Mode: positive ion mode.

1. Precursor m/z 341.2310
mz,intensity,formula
81.071,1,C6H9+
84.961,2,
89.061,6,
103.077,6,C5H11O2+
121.079,1,
133.087,3,
301.143,5,
341.235,100,C17H34NaO5+ (precursor)
Result: C17H34NaO5+; most likely C17H34O5 as [M+Na]+. No structure assigned. Class: Carboxylic acids and derivatives. Another ion of the same compound would help confirm this. (p = 0.92). RT = 7.0 min

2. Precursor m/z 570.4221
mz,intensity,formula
85.102,27,C6H13+
89.060,100,C4H9O2+
117.092,9,C6H13O2+
133.086,48,C6H13O3+
177.112,23,C8H17O4+
205.107,12,C9H17O5+
243.236,8,
287.261,6,C17H35O3+
371.233,11,C16H35O9+
525.409,8,
570.422,17,C28H60NO10+ (precursor)
Result: C28H60NO10+; most likely C28H56O10 as [M+NH4]+. No structure assigned. Class: Carboxylic acids and derivatives. (p = 0.94). RT = 7.1 min

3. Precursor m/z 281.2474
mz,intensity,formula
79.055,17,C6H7+
81.070,100,C6H9+
83.086,56,C6H11+
85.102,28,C6H13+
89.060,12,
91.055,11,C7H7+
93.070,21,C7H9+
95.086,99,C7H11+
97.102,52,C7H13+
107.086,22,C8H11+
109.101,52,C8H13+
111.081,11,C7H11O+
111.117,21,C8H15+
119.086,18,C9H11+
121.101,25,C9H13+
123.117,29,C9H15+
133.101,20,C10H13+
135.117,17,C10H15+
137.132,14,C10H17+
141.127,17,C9H17O+
147.117,13,C11H15+
149.133,14,C11H17+
155.143,18,C10H19O+
161.135,12,
163.148,11,C12H19+
219.076,28,
237.087,10,
245.226,17,C18H29+ (loss of 2 H2O)
Result: The ion is C18H33O2+. Class: Fatty Acyls. (p = 1.00). RT = 7.1 min

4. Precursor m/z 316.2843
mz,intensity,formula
81.071,35,C6H9+
83.086,33,C6H11+
84.961,6,
85.102,17,C6H13+
95.086,49,C7H11+
97.103,28,C7H13+
109.103,25,C8H13+
111.118,16,C8H15+
118.087,100,
121.103,7,C9H13+
123.118,9,C9H15+
133.103,5,C10H13+
137.134,8,C10H17+
139.088,4,
140.072,5,
141.129,8,C9H17O+
147.117,5,C11H15+
155.134,5,
155.145,26,C10H19O+
161.134,7,C12H17+
200.239,16,C13H30N+
245.230,19,C18H29+ (loss of H9NO3)
246.234,5,
263.242,22,
281.252,18,C18H33O2+ (loss of H2O + NH3)
289.049,5,
299.258,66,C18H35O3+ (loss of NH3)
300.266,8,
Result: The ion is C18H38NO3+. (p = 1.00). RT = 7.1 min

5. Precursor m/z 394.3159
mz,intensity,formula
85.102,25,C6H13+
89.060,100,C4H9O2+
107.072,9,C4H11O3+
133.088,47,C6H13O3+
150.028,5,
151.098,8,C6H15O4+
177.112,13,C8H17O4+
195.123,60,C8H19O5+
196.129,7,
223.119,5,C9H19O6+
349.295,46,C19H41O5+ (loss of CH3NO)
350.298,10,
Result: C20H44NO6+; most likely C20H40O6 as [M+NH4]+. No structure assigned. Class: Carboxylic acids and derivatives. (p = 0.91). RT = 7.3 min.
Chance of each structure for C20H40O6 [M+NH4]+: CCCCCCCCCCCOCCOCCOCCOCCOC=O (in silico) (0.11); CCCCCCCCC=COCCOCCOCCOCCOCCO (in silico) (0.03); none of these (0.86)

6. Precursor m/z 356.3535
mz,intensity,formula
81.070,29,C6H9+
83.086,42,C6H11+
85.102,12,C6H13+
89.061,8,
93.071,10,C7H9+
95.086,31,C7H11+
97.066,11,C6H9O+
97.102,40,C7H13+
100.077,11,C5H10NO+
107.087,11,C8H11+
109.101,23,C8H13+
111.082,12,C7H11O+
111.117,23,C8H15+
114.092,15,C6H12NO+
115.966,12,
121.101,19,C9H13+
123.118,11,C9H15+
125.134,9,C9H17+
128.109,10,C7H14NO+
135.117,22,C10H15+
149.135,22,C11H17+
163.150,9,C12H19+
303.305,25,C22H39+ (loss of 2 H2O + NH3)
309.902,12,
321.315,35,C22H41O+ (loss of H2O + NH3)
322.325,8,
338.342,100,C22H44NO+ (loss of H2O)
339.344,30,
Result: C22H46NO2+; most likely C22H45NO2 as [M+H]+. No structure assigned. Class: Fatty Acyls. (p = 0.88). RT = 7.6 min

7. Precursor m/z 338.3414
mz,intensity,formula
81.070,45,C6H9+
83.086,75,C6H11+
85.102,21,C6H13+
93.071,14,C7H9+
95.086,58,C7H11+
97.065,26,C6H9O+
97.102,84,C7H13+
100.077,24,C5H10NO+
107.087,19,C8H11+
109.103,37,C8H13+
111.081,24,C7H11O+
111.117,34,C8H15+
114.091,23,C6H12NO+
121.103,29,C9H13+
123.119,24,C9H15+
125.098,17,C8H13O+
125.134,14,C9H17+
128.109,14,C7H14NO+
135.117,48,C10H15+
137.135,14,C10H17+
142.124,14,C8H16NO+
149.134,32,C11H17+
163.151,14,C12H19+
217.110,15,
303.310,41,
304.313,19,
321.320,38,
338.342,100,C22H44NO+ (precursor)
Result: The ion is C22H44NO+. Class: Fatty Acyls. (p = 1.00). RT = 7.7 min

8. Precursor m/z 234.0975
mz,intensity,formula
81.071,7,C6H9+
83.050,7,C5H7O+
83.087,4,C6H11+
88.023,15,
89.061,4,C4H9O2+
95.087,17,C7H11+
101.061,23,C5H9O2+
109.102,6,C8H13+
111.044,48,C6H7O2+
128.072,15,C6H10NO2+
129.055,25,C6H9O3+
147.067,6,C6H11O4+ (loss of C3H5NO2)
155.070,55,
166.987,5,
171.067,17,C8H11O4+ (loss of CH5NO2)
173.081,73,C8H13O4+ (loss of CH3NO2)
179.109,8,
188.092,100,C8H14NO4+ (loss of CH2O2)
189.097,5,
190.004,14,
199.099,4,
208.014,4,
214.087,5,
217.108,49,
234.097,35,C9H16NO6+ (precursor)
Result: C9H16NO6+; most likely C9H15NO6 as [M+H]+. No structure assigned. (p = 0.73). RT = 7.8 min

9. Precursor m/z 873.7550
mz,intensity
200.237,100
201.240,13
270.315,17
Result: Unknown. RT = 8.2 min

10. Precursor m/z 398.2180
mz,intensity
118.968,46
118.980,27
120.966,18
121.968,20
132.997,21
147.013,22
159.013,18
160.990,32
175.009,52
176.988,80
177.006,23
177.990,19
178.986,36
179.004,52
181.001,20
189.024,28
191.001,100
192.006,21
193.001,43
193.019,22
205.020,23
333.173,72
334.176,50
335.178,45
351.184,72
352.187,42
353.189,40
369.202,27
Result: Unknown. RT = 8.2 min

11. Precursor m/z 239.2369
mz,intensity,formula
81.070,56,C6H9+
82.074,4,
83.086,37,C6H11+
85.102,53,C6H13+
86.105,4,
90.977,4,
95.086,100,C7H11+
96.089,9,
97.102,17,C7H13+
109.102,40,C8H13+
110.105,5,
123.117,12,C9H15+
200.237,9,
Result: The ion is C16H31O+. Class: Fatty Acyls. (p = 1.00). RT = 8.3 min

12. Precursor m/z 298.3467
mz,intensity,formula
81.070,1,
83.086,1,C6H11+
85.102,1,C6H13+
95.086,2,
97.101,1,C7H13+
102.128,2,C6H16N+
109.101,1,
123.092,1,
186.222,21,C12H28N+
187.225,3,
257.247,2,
298.347,100,C20H44N+ (precursor)
Result: The ion is C20H44N+. Class: Organonitrogen compounds. (p = 0.97). RT = 8.3 min

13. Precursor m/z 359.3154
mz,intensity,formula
81.070,36,C6H9+
83.086,24,C6H11+
85.102,46,C6H13+
95.086,65,C7H11+
96.090,8,
97.102,36,C7H13+
103.077,4,C5H11O2+
109.102,39,C8H13+
110.106,4,
111.117,17,C8H15+
117.961,7,
123.117,21,C9H15+
137.134,11,C10H17+
143.017,5,
151.150,5,C11H19+
249.260,4,C18H33+
267.268,15,C18H35O+ (loss of C3H8O3)
268.275,5,
285.279,13,C18H37O2+ (loss of C3H6O2)
341.267,5,
341.305,100,C21H41O3+ (loss of H2O)
342.308,33,
Result: [M+H]+ of C21H42O4. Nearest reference: MG 18:0; the fit is partial. (monoacylglycerol). RT = 8.4 min

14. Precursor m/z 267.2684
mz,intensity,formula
81.070,63,C6H9+
82.074,5,
83.086,30,C6H11+
85.102,47,C6H13+
95.086,100,C7H11+
96.090,8,
97.102,30,C7H13+
109.102,39,C8H13+
110.106,4,
111.117,10,C8H15+
123.117,15,C9H15+
137.134,5,C10H17+
Result: The ion is C18H35O+. Class: Fatty Acyls. (p = 1.00). RT = 8.9 min.
Chance of each structure for C18H36O2 [M+H-H2O]+: stearic acid, CCCCCCCCCCCCCCCCCC(=O)O (0.10); none of these (0.90)

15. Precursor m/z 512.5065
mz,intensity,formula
85.103,6,C6H13+
88.076,11,C4H10NO+
89.060,15,
102.092,12,C5H12NO+
133.087,6,
200.237,16,C13H30N+
228.235,5,C14H30NO+
256.239,4,
256.263,96,C16H34NO+
257.267,17,
274.278,5,C16H36NO2+
283.263,89,C18H35O2+
284.267,21,
311.297,4,C20H39O2+
512.503,100,C32H66NO3+ (precursor)
Result: The ion is C32H66NO3+. (p = 0.99). RT = 9.0 min

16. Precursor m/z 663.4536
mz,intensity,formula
327.078,21,C18H16O4P+
383.140,42,C22H24O4P+
384.144,11,
439.203,59,C26H32O4P+
440.207,17,
495.197,5,
495.265,100,C30H40O4P+
496.269,41,
551.329,49,C34H48O4P+
552.329,21,
607.391,30,C38H56O4P+ (loss of C4H8)
608.393,15,
663.444,15,
Result: Putatively Tris(2,4-di-tert-butylphenyl)phosphate (C42H63O4P, [M+H]+): CC(C)(C)c1ccc(OP(=O)(Oc2ccc(C(C)(C)C)cc2C(C)(C)C)Oc2ccc(C(C)(C)C)cc2C(C)(C)C)c(C(C)(C)C)c1. Belongs to Organic phosphoric acids and derivatives. RT = 9.2 min

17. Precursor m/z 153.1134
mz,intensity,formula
83.061,9,C4H7N2+ (loss of C3H6N2)
84.056,5,C3H6N3+ (loss of C4H7N)
84.081,4,C5H10N+ (loss of C2H3N3)
85.077,16,C4H9N2+ (loss of C3H4N2)
88.005,4,
89.002,7,
94.066,5,C6H8N+ (loss of CH5N3)
95.061,23,C5H7N2+ (loss of C2H6N2)
96.081,5,C6H10N+ (loss of CH3N3)
97.076,13,C5H9N2+ (loss of C2H4N2)
98.008,5,
98.072,6,C4H8N3+ (loss of C3H5N)
109.076,17,C6H9N2+ (loss of CH4N2)
110.072,34,C5H8N3+ (loss of C2H5N)
111.080,22,
111.092,54,C6H11N2+ (loss of CH2N2)
112.087,100,C5H10N3+ (loss of C2H3N)
113.071,5,
113.091,5,
113.108,9,C6H13N2+ (loss of CN2)
113.964,5,
114.103,15,C5H12N3+ (loss of C2HN)
126.103,7,C6H12N3+ (loss of HCN)
136.087,29,C7H10N3+ (loss of NH3)
137.107,6,
138.103,6,
153.113,84,C7H13N4+ (precursor)
Result: The ion is C7H13N4+. (p = 1.00). RT = 9.4 min

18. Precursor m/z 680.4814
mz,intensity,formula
327.077,13,C18H16O4P+
383.140,39,C22H24O4P+
384.151,7,
439.203,60,C26H32O4P+
440.205,19,
495.266,100,C30H40O4P+
496.270,39,
551.328,50,C34H48O4P+
552.332,25,
607.391,52,C38H56O4P+ (loss of C4H11N)
608.393,28,C37H55NO4P+ (loss of C5H12)
663.452,30,C42H64O4P+ (loss of NH3)
664.456,19,C41H63NO4P+ (loss of CH4)
Result: The ion is C42H67NO4P+. Class: Organic phosphoric acids and derivatives. (p = 0.94). RT = 9.5 min

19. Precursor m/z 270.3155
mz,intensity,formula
85.102,1,C6H13+
102.128,2,C6H16N+
184.205,1,C12H26N+ (loss of C6H14)
186.222,10,C12H28N+ (loss of C6H12)
187.225,1,
270.315,100,C18H40N+ (precursor)
Result: The ion is C18H40N+. Class: Organonitrogen compounds. (p = 1.00). RT = 9.5 min

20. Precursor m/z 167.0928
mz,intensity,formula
83.061,6,C4H7N2+ (loss of C3H4N2O)
84.081,4,C5H10N+ (loss of C2HN3O)
85.077,4,C4H9N2+ (loss of C3H2N2O)
97.076,5,C5H9N2+ (loss of C2H2N2O)
109.076,14,C6H9N2+ (loss of CH2N2O)
110.072,4,C5H8N3+ (loss of C2H3NO)
111.092,12,C6H11N2+ (loss of CN2O)
122.071,5,C6H8N3+ (loss of CH3NO)
124.087,17,C6H10N3+ (loss of HNCO)
125.082,100,C5H9N4+ (loss of C2H2O)
125.107,4,
126.086,6,
126.103,6,
150.103,12,
167.092,14,C7H11N4O+ (precursor)
Result: C7H11N4O+; most likely C7H10N4O as [M+H]+. No structure assigned. Class: Organonitrogen compounds. (p = 0.93). RT = 9.5 min.
Chance of each structure for C7H10N4O [M+H]+: CC(=O)Nc1nc(C)nc(C)n1 (in silico) (0.06); CC(=O)Nc1nnc(C)c(C)n1 (in silico) (0.05); N-[6-(methylamino)pyrimidin-4-yl]acetamide, CNc1cc(NC(C)=O)ncn1 (0.04); none of these (0.85)

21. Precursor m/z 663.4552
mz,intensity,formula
327.077,25,C18H16O4P+
328.087,5,
383.141,42,C22H24O4P+
384.144,10,
439.203,63,C26H32O4P+
440.207,18,
495.266,100,C30H40O4P+
496.269,38,
551.328,49,C34H48O4P+
552.332,23,
607.392,30,C38H56O4P+ (loss of C4H8)
608.395,15,
663.450,8,C42H64O4P+ (precursor)
Result: [M+H]+, C42H63O4P, CC(C)(C)c1ccc(OP(=O)(Oc2ccc(C(C)(C)C)cc2C(C)(C)C)Oc2ccc(C(C)(C)C)cc2C(C)(C)C)c(C(C)(C)C)c1, Tris(2,4-di-tert-butylphenyl)phosphate [level 2] A positional isomer or stereoisomer could give the same spectrum. Compound class: Organic phosphoric acids and derivatives. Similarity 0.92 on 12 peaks. Possibly an in-source product of scan 18. RT = 9.5 min

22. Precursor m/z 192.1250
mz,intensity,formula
81.045,12,C4H5N2+
83.061,18,C4H7N2+
95.061,15,C5H7N2+ (loss of C4H7N3)
97.077,18,C5H9N2+ (loss of C4H5N3)
108.057,13,C5H6N3+ (loss of C4H8N2)
109.076,43,C6H9N2+ (loss of C3H5N3)
110.072,59,C5H8N3+ (loss of C4H6N2)
111.080,22,
111.093,32,C6H11N2+ (loss of C3H3N3)
112.087,35,C5H10N3+ (loss of C4H4N2)
122.072,13,C6H8N3+ (loss of C3H6N2)
124.087,23,C6H10N3+ (loss of C3H4N2)
125.084,10,C5H9N4+ (loss of C4H5N)
134.071,25,C7H8N3+ (loss of C2H6N2)
135.044,13,
136.087,29,C7H10N3+ (loss of C2H4N2)
138.103,12,C7H12N3+ (loss of C2H2N2)
148.087,12,C8H10N3+ (loss of CH4N2)
149.082,33,C7H9N4+ (loss of C2H5N)
150.105,46,C8H12N3+ (loss of CH2N2)
151.098,63,C7H11N4+ (loss of C2H3N)
152.107,14,
152.120,12,C8H14N3+ (loss of CN2)
153.114,14,C7H13N4+ (loss of C2HN)
165.116,12,C8H13N4+ (loss of HCN)
175.098,29,C9H11N4+ (loss of NH3)
177.113,15,
192.124,100,C9H14N5+ (precursor)
Result: The ion is C9H14N5+. (p = 0.96). RT = 9.6 min

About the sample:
Organism: Homo sapiens
Instrument: Q Exactive
Study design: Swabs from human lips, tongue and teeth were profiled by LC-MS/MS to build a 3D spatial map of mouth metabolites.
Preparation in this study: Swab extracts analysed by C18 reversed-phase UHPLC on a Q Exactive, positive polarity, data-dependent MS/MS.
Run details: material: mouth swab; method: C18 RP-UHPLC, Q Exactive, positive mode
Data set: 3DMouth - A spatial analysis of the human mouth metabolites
